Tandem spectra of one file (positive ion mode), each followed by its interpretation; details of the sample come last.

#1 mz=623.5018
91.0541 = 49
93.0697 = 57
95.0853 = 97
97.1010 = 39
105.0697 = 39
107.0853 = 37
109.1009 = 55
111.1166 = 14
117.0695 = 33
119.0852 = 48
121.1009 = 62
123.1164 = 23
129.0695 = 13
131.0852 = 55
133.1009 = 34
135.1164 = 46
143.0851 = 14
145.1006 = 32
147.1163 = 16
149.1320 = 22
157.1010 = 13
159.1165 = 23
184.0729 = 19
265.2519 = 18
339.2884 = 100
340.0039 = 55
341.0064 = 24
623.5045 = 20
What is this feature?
Likely formula C41H68O5 ([M+H-H2O]+, ion C41H67O4+). Class: Glycerolipids. Eluted at 23.4 min.
Assigned peaks: 91.0541 C7H7+; 93.0697 C7H9+; 95.0853 C7H11+; 97.1010 C7H13+; 105.0697 C8H9+; 107.0853 C8H11+; 109.1009 C8H13+; 111.1166 C8H15+; 117.0695 C9H9+; 119.0852 C9H11+; 121.1009 C9H13+; 123.1164 C9H15+; 129.0695 C10H9+; 131.0852 C10H11+; 133.1009 C10H13+; 135.1164 C10H15+; 143.0851 C11H11+; 145.1006 C11H13+; 147.1163 C11H15+; 149.1320 C11H17+; 157.1010 C12H13+; 159.1165 C12H15+; 265.2519 C18H33O+; 339.2884 C21H39O3+; 623.5045 C41H67O4+ (precursor)

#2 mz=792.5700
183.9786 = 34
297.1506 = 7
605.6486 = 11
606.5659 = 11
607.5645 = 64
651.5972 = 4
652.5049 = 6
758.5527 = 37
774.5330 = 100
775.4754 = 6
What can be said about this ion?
Level 3: PS 36:0 | C42H82NO10P | [M+H]+. Eluted at 27.6 min.
Assigned peaks: 607.5645 C39H75O4+; 651.5972 C41H79O5+

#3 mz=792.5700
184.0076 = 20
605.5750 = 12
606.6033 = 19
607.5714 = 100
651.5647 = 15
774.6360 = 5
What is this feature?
phosphatidylserine; PS 36:0; C42H82NO10P; [M+H]+. Eluted at 36.1 min.
Assigned peaks: 607.5714 C39H75O4+; 651.5647 C37H80O6P+

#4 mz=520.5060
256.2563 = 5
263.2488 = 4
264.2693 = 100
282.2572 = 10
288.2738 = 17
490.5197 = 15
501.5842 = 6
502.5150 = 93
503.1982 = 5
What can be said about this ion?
[M+H-H2O]+ of Cer 18:1;O2/16:0, C34H67NO3 (rule-based lipid annotation). Eluted at 38.8 min.
Assigned peaks: 264.2693 C18H34N+

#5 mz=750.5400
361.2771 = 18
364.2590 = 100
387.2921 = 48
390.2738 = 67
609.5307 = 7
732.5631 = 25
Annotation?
Ion formula C43H77NO7P+; adduct and structure open. Class: Glycerophospholipids. Eluted at 43.2 min.
Assigned peaks: 390.2738 C20H41NO4P+

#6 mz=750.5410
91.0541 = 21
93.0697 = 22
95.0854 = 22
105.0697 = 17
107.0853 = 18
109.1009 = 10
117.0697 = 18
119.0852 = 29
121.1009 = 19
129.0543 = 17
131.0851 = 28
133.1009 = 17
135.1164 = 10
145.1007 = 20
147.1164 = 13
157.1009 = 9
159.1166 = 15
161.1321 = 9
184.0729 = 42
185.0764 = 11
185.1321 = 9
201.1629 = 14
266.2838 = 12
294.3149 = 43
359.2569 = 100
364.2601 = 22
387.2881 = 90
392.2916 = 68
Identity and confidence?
Ion formula C43H77NO7P+; adduct and structure open. Class: Glycerophospholipids. Eluted at 45.3 min.
Assigned peaks: 91.0541 C7H7+; 93.0697 C7H9+; 95.0854 C7H11+; 105.0697 C8H9+; 107.0853 C8H11+; 109.1009 C8H13+; 117.0697 C9H9+; 119.0852 C9H11+; 121.1009 C9H13+; 129.0543 C6H9O3+; 131.0851 C10H11+; 133.1009 C10H13+; 135.1164 C10H15+; 145.1007 C11H13+; 147.1164 C11H15+; 157.1009 C12H13+; 159.1166 C12H15+; 161.1321 C12H17+; 184.0729 C5H15NO4P+; 185.1321 C14H17+; 201.1629 C15H21+; 266.2838 C18H36N+; 294.3149 C20H40N+; 359.2569 C23H35O3+; 387.2881 C25H39O3+

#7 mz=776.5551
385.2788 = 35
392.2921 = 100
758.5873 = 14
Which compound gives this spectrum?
Ion formula C45H79NO7P+; adduct and structure open. Class: Glycerophospholipids. Eluted at 47.5 min.

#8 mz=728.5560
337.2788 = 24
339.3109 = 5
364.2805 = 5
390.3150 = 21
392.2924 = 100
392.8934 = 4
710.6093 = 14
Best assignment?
Ion formula C41H79NO7P+; adduct and structure open. Class: Glycerophospholipids. Eluted at 50.0 min.

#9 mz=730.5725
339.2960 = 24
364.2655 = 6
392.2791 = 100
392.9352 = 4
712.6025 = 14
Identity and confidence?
Ion formula C41H81NO7P+; adduct and structure open. Class: Glycerophospholipids. Eluted at 53.6 min.
Assigned peaks: 392.2791 C23H38NO4+

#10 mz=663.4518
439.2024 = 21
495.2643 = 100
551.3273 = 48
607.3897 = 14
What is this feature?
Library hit: Tris(2,4-di-tert-butylphenyl)phosphate; C42H63O4P; [M+H]+; CC(C)(C)c1cc(C(C)(C)C)ccc1OP(=O)(Oc1ccc(C(C)(C)C)cc1C(C)(C)C)Oc1ccc(C(C)(C)C)cc1C(C)(C)C. Eluted at 56.1 min.
Assigned peaks: 439.2024 C26H32O4P+; 495.2643 C30H40O4P+; 551.3273 C34H48O4P+; 607.3897 C38H56O4P+ (loss of C4H8)

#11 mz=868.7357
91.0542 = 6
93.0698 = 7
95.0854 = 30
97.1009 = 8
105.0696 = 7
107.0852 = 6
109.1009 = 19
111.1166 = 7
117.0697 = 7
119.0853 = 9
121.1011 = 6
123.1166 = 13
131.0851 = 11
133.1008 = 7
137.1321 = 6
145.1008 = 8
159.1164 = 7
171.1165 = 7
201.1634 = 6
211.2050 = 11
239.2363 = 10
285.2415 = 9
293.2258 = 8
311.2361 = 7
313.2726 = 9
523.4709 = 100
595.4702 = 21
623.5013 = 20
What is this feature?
Level 3: TG 52:6 | C55H94O6 | [M+NH4]+. Eluted at 65.3 min.
Assigned peaks: 91.0542 C7H7+; 93.0698 C7H9+; 95.0854 C7H11+; 97.1009 C7H13+; 105.0696 C8H9+; 107.0852 C8H11+; 109.1009 C8H13+; 111.1166 C8H15+; 117.0697 C9H9+; 119.0853 C9H11+; 121.1011 C9H13+; 123.1166 C9H15+; 131.0851 C10H11+; 133.1008 C10H13+; 137.1321 C10H17+; 145.1008 C11H13+; 159.1164 C12H15+; 171.1165 C13H15+; 201.1634 C15H21+; 211.2050 C14H27O+; 239.2363 C16H31O+; 285.2415 C17H33O3+; 293.2258 C22H29+; 311.2361 C22H31O+; 313.2726 C19H37O3+; 523.4709 C33H63O4+; 595.4702 C39H63O4+; 623.5013 C41H67O4+

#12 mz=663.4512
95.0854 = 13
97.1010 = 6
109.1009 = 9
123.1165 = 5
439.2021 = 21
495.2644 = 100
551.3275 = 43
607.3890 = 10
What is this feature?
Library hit: Tris(2,4-di-tert-butylphenyl)phosphate; C42H63O4P; [M+H]+; CC(C)(C)c1ccc(OP(=O)(Oc2ccc(C(C)(C)C)cc2C(C)(C)C)Oc2ccc(C(C)(C)C)cc2C(C)(C)C)c(C(C)(C)C)c1. Eluted at 73.9 min.
Assigned peaks: 439.2021 C26H32O4P+; 495.2644 C30H40O4P+; 551.3275 C34H48O4P+; 607.3890 C38H56O4P+ (loss of C4H8)

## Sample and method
Organism or sample type: Homo sapiens
MS platform: LTQ Orbitrap Velos
Preparation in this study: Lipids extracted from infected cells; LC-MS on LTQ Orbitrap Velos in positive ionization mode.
Sample: material: cells; treatment: mock infection; dose: MOI 5; strain: 2B4; method: lipidomics, positive ionization, LTQ Orbitrap Velos; time: 60 h post-infection
Study: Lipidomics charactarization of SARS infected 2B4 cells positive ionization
